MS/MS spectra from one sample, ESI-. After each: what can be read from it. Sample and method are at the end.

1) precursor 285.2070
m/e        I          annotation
285.2068   100        precursor
59.0140    59         C2H3O2-
267.1981   28
87.0088    23         C3H3O3- (loss of C13H26O)
271.7512   20
143.0701   17
Interpretation: Composition C16H29O4-; not identified further. Confidence 0.98. tR 9.1 min. Collision energy 30.

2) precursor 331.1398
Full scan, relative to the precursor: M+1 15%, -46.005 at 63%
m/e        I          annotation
59.0138    100        C2H3O2-
271.1181   21         C13H19O6- (loss of C2H4O2)
87.0087    14         C3H3O3-
190.8213   10
143.0719   10         C7H11O3- (loss of C8H12O5)
Interpretation: Composition C15H23O8-; not identified further. Confidence 0.99. tR 9.1 min. Collision energy 30.

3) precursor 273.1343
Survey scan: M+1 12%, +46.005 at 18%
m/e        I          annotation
273.1355   100        precursor
59.0138    91         C2H3O2-
213.0770   71         C10H13O5- (loss of C3H8O)
87.0089    57         C3H3O3- (loss of C10H18O3)
57.0348    19         C3H5O-
127.0399   18         C6H7O3- (loss of C7H14O3)
Interpretation: Composition C13H21O6-; not identified further. Confidence 1.00. tR 9.1 min. Collision energy 30.

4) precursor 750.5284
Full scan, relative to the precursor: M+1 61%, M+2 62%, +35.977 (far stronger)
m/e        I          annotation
227.2025   100        C14H27O2-
241.2182   93         C15H29O2-
268.2366   48
269.2477   44         C17H33O2-
277.2154   42
676.4917   41         C36H71NO8P- (loss of C3H6O2)
466.2932   32         C22H45NO7P-
301.2199   30
565.5806   30
Interpretation: PC 14:0_15:0, C37H74NO8P, [M+CH3COO]-; phosphatidylcholine by its class-specific fragments. tR 9.1 min. Collision energy 30.

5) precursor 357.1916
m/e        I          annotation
59.0139    100        C2H3O2-
87.0089    45         C3H3O3-
143.0712   36         C7H11O3-
357.1908   33         precursor
98.8707    25
Interpretation: Composition C18H29O7-; not identified further. Confidence 0.92. tR 9.1 min. Collision energy 30.

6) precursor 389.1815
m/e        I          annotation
59.0138    100        C2H3O2-
87.0090    14         C3H3O3-
143.0725   7
75.0640    5
Interpretation: Composition C18H29O9-; not identified further. Confidence 0.98. tR 9.0 min. Collision energy 30.

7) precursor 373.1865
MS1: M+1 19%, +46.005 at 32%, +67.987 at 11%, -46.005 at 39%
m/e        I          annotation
59.0138    100        C2H3O2-
87.0085    33         C3H3O3-
57.0346    14         C3H5O-
208.7788   13
185.8109   12
313.1680   11
147.8249   10
Interpretation: Composition C18H29O8-; not identified further. Confidence 0.98. tR 9.1 min. Collision energy 30.

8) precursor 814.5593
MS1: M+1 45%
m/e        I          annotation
279.2328   100        C18H31O2-
253.2173   78         C16H29O2-
740.5234   26         C41H75NO8P- (loss of C3H6O2)
281.2477   6          C18H33O2-
251.2015   5          C16H27O2-
478.2986   5
168.0435   5          C4H11NO4P-
280.2374   4
741.5284   4
504.3096   3
224.0690   2
254.2178   2
301.2194   2
267.2328   2
Interpretation: Head-group and chain ions give phosphatidylcholine: PC 16:1_18:2, C42H78NO8P, [M+CH3COO]-. tR 9.1 min. Collision energy 30.

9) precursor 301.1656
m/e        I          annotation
59.0137    100        C2H3O2-
301.1662   36         precursor
87.0087    21         C3H3O3-
173.7840   20
145.8572   16
Interpretation: Composition C15H25O6-; not identified further. Confidence 0.97. tR 9.0 min. Collision energy 30.

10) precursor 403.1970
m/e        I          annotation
59.0138    100        C2H3O2-
97.0659    38         C6H9O-
113.0610   30         C6H9O2-
87.0092    24         C3H3O3-
159.9911   18
115.0677   18
Interpretation: Composition C19H31O9-; not identified further. Confidence 0.99. tR 9.1 min. Collision energy 30.

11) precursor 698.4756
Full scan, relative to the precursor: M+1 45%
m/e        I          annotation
279.2330   100        C18H31O2-
239.2013   33         C15H27O2-
241.2174   30         C15H29O2-
277.2173   23         C18H29O2-
698.4717   12         precursor
267.2340   10
280.2370   8
140.0120   5          C2H7NO4P-
436.2456   4
251.2028   4
305.2465   4
196.0380   3
503.8078   3
407.8177   3
Interpretation: Fragments are those of a phosphatidylethanolamine. Mass fits PE 33:3, C38H70NO8P, as [M-H]-. Only the total of carbons and double bonds is known. tR 9.1 min. Collision energy 30.

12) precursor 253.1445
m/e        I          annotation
209.1550   100        C13H21O2- (loss of CO2)
171.1032   14         C9H15O3- (loss of C5H6O)
55.0610    13
54.8961    13
53.9391    13
58.0087    12
Interpretation: Ion C14H21O4-, likely [M-H]- of C14H22O4; structure open. Confidence 0.95. tR 9.1 min. Collision energy 30.
Chance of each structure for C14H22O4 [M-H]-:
  C=C1C(=O)OC(CCCCCCCC)C1C(=O)O (0.29)
  4-methyl-2-octyl-5-oxo-2H-furan-3-carboxylic acid, CCCCCCCCC1OC(=O)C(C)=C1C(=O)O (0.04)
  none of these (0.67)

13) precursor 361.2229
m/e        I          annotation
59.0140    100        C2H3O2-
87.0452    20         C4H7O2-
335.9446   20
350.3526   20
323.3088   17
Interpretation: Composition C18H33O7-; not identified further. Confidence 0.92. tR 9.1 min. Collision energy 30.

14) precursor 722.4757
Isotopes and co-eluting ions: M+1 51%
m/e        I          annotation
287.2008   100        C19H27O2-
255.2324   72         C16H31O2-
301.2155   54
243.2134   29
302.2231   28
269.2502   23
722.4701   20         precursor
241.2175   17         C15H29O2-
452.2791   16         C21H43NO7P-
196.0371   16         C5H11NO5P-
140.0121   12         C2H7NO4P-
273.1873   12
290.3108   11
509.4397   11
Interpretation: phosphatidylethanolamine; PE 16:0_19:5; C40H70NO8P; [M-H]-. tR 9.1 min. Collision energy 30.

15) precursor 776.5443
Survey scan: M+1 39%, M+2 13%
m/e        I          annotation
281.2486   100        C18H33O2-
267.2328   70         C17H31O2-
301.2172   64         C20H29O2-
213.1859   52         C13H25O2-
702.5068   35         C38H73NO8P- (loss of C3H6O2)
253.2172   23         C16H29O2-
241.2166   22         C15H29O2-
257.2277   12         C19H29-
492.3103   8          C24H47NO7P-
281.2854   7          C19H37O-
438.2641   7
224.0699   6          C7H15NO5P-
168.0427   6          C4H11NO4P-
281.2098   6
Interpretation: PC 31:1, C39H76NO8P, [M+CH3COO]-; phosphatidylcholine by its class-specific fragments. tR 9.1 min. Collision energy 30.

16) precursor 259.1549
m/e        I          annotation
87.0086    100        C3H3O3- (loss of C10H20O2)
259.1559   57         precursor
59.0140    52         C2H3O2-
99.0453    21         C5H7O2- (loss of C8H16O3)
143.0720   17         C7H11O3- (loss of C6H12O2)
97.0660    12         C6H9O- (loss of C7H14O4)
113.0612   11         C6H9O2- (loss of C7H14O3)
57.0347    11         C3H5O-
Interpretation: Composition C13H23O5-; not identified further. Confidence 1.00. tR 9.1 min. Collision energy 30.

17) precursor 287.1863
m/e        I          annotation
59.0138    100        C2H3O2-
227.9724   14
203.9740   9
113.0608   5          C6H9O2- (loss of C9H18O3)
87.0086    5          C3H3O3-
287.1852   4          precursor
99.0452    3
88.9936    3
145.1868   2
Interpretation: Composition C15H27O5-; not identified further. Another ion of the same compound would help confirm this. Confidence 0.92. tR 9.1 min. Collision energy 30.

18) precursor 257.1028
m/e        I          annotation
257.1036   100        precursor
87.0090    84         C3H3O3- (loss of C9H14O3)
153.0924   63         C9H13O2- (loss of C3H4O4)
59.0140    61         C2H3O2- (loss of C10H14O4)
213.1151   46
125.0607   37         C7H9O2- (loss of C5H8O4)
174.9073   33
97.0654    33         C6H9O- (loss of C6H8O5)
202.2328   30
121.1179   27
Interpretation: Composition C12H17O6-; not identified further. Confidence 0.97. tR 9.1 min. Collision energy 30.

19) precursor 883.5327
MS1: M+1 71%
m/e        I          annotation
883.5309   100        precursor
241.0128   37         C6H10O8P-
283.2655   34
301.2178   29         C20H29O2-
581.3076   17
152.9960   14         C3H6O5P-
419.2597   11         C28H35O3-
223.0007   10         C6H8O7P-
346.6536   6
Interpretation: [M-H]- of PI 18:0_20:5, C47H81O13P (rule-based lipid annotation). tR 9.0 min. Collision energy 30.

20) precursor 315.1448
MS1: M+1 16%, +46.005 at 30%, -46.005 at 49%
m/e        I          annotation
59.0138    100        C2H3O2-
87.0091    38         C3H3O3-
315.1453   27         precursor
73.0294    13         C3H5O2-
60.9797    12
157.8786   11
Interpretation: Composition C15H23O7-; not identified further. Confidence 0.92. tR 9.1 min. Collision energy 30.

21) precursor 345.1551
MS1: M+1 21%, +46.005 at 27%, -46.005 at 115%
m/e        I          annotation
59.0139    100        C2H3O2-
113.0612   20         C6H9O2-
87.0086    19         C3H3O3-
57.0344    19         C3H5O-
288.7390   15
97.0649    14         C6H9O-
75.0353    13
147.8718   12
Interpretation: Composition C16H25O8-; not identified further. Confidence 0.97. tR 9.1 min. Collision energy 30.

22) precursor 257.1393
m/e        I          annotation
257.1400   100        precursor
153.0927   48         C9H13O2- (loss of C4H8O3)
87.0089    36         C3H3O3- (loss of C10H18O2)
57.0346    27         C3H5O-
155.0717   23         C8H11O3- (loss of C5H10O2)
59.0142    21         C2H3O2- (loss of C11H18O3)
197.0824   19         C10H13O4- (loss of C3H8O)
Interpretation: Composition C13H21O5-; not identified further. Confidence 1.00. tR 9.1 min. Collision energy 30.

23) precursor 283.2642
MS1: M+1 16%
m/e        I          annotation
283.2641   100        precursor
83.0499    1          C5H7O-
57.0345    1          C3H5O-
239.1984   1
99.0452    1          C5H7O2- (loss of C13H28)
239.1656   1
59.0137    1          C2H3O2-
Interpretation: Composition C18H35O2-; not identified further. Class: Fatty Acyls. May be an in-source fragment. Confidence 1.00. tR 9.1 min. Collision energy 30.

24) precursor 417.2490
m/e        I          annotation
59.0138    100        C2H3O2-
73.0297    14         C3H5O2-
87.0085    13         C3H3O3-
309.0893   12
357.1922   11         C18H29O7- (loss of C3H8O)
169.0875   11         C9H13O3-
149.0309   10
237.9171   10
Interpretation: Composition C21H37O8-; not identified further. Confidence 0.96. tR 9.0 min. Collision energy 30.

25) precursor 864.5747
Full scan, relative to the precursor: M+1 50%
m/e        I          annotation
305.2486   100        C20H33O2-
277.2173   89         C18H29O2-
790.5407   25         C45H77NO8P- (loss of C3H6O2)
303.2331   19         C20H31O2-
279.2327   16         C18H31O2-
306.2531   7
168.0432   6          C4H11NO4P-
275.2027   5
502.2930   5          C25H45NO7P-
278.2208   4
307.2647   4
530.3222   4
224.0691   3
791.5457   3
Interpretation: PC 18:3_20:3, C46H80NO8P, [M+CH3COO]-; phosphatidylcholine by its class-specific fragments. Double-bond positions are not determined. tR 9.1 min. Collision energy 30.

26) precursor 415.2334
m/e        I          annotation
59.0138    100        C2H3O2-
87.0088    33         C3H3O3-
143.0715   23         C7H11O3-
57.0342    15         C3H5O-
Interpretation: Composition C21H35O8-; not identified further. Confidence 0.98. tR 9.1 min. Collision energy 30.

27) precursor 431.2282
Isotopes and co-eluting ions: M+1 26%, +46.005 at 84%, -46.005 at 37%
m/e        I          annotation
59.0138    100        C2H3O2-
87.0089    44         C3H3O3-
97.0658    32         C6H9O-
99.0452    26         C5H7O2-
73.0298    24         C3H5O2-
221.7503   22
143.0720   21         C7H11O3-
113.0613   21         C6H9O2-
329.7486   20
56.0452    19
Interpretation: Composition C21H35O9-; not identified further. Confidence 0.95. tR 9.1 min. Collision energy 30.

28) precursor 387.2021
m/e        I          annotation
59.0139    100        C2H3O2-
63.9628    15
320.9157   14
57.0344    14         C3H5O-
195.9454   13
Interpretation: Composition C19H31O8-; not identified further. Confidence 0.90. tR 9.0 min. Collision energy 30.

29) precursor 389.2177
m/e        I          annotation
59.0138    100        C2H3O2-
87.0085    8          C3H3O3-
145.0518   8
97.0658    7          C6H9O-
157.0221   7
262.9669   6
113.0608   6          C6H9O2-
Interpretation: Composition C19H33O8-; not identified further. Confidence 0.95. tR 9.1 min. Collision energy 30.

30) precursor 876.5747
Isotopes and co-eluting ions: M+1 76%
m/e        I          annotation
301.2173   100        C20H29O2-
293.2487   77         C19H33O2-
802.5406   27         C46H77NO8P- (loss of C3H6O2)
257.2277   18         C19H29-
518.3259   12         C26H49NO7P-
302.2199   7
803.5495   6
168.0437   5          C4H11NO4P-
151.0487   5
294.2524   4
Interpretation: [M+CH3COO]- of PC 19:2_20:5, C47H80NO8P (rule-based lipid annotation). Double-bond positions are not determined. tR 9.1 min. Collision energy 30.

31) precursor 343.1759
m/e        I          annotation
59.0140    100        C2H3O2-
87.0087    39         C3H3O3-
217.0764   20
328.3139   20
Interpretation: Composition C17H27O7-; not identified further. Confidence 0.96. tR 9.1 min. Collision energy 30.

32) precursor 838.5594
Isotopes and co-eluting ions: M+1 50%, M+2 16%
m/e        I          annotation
301.2173   100        C20H29O2-
255.2330   61         C16H31O2-
764.5249   31         C43H75NO8P- (loss of C3H6O2)
257.2276   18         C19H29-
480.3103   11         C23H47NO7P-
275.2020   8          C18H27O2-
302.2196   7
168.0434   6          C4H11NO4P-
224.0697   6          C7H15NO5P-
281.2488   6          C18H33O2-
303.2340   5
765.5241   3
256.2367   3
203.1805   3
Interpretation: Level 3: PC 16:0_20:5 | C44H78NO8P | [M+CH3COO]-. tR 9.1 min. Collision energy 30.

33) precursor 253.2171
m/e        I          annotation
253.2179   100        precursor
209.1547   81         C13H21O2- (loss of C3H8)
186.0801   12
162.8486   10
93.0024    9
Interpretation: Composition C16H29O2-; not identified further. May be an in-source fragment. Confidence 1.00. tR 9.1 min. Collision energy 30.

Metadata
Sample origin: Caenorhabditis elegans
Acquired on: Thermo Orbitrap ID-X Tribrid
Preparation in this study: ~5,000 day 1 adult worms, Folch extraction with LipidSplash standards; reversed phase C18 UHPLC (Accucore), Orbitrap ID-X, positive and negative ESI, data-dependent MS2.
Genotype: wild type
Time: day 1 adult
Medium: NGM plates with OP50, 51 mM NaCl
Method: negative mode lipidomics, C18
Material: whole worms (day 1 adults)
Study: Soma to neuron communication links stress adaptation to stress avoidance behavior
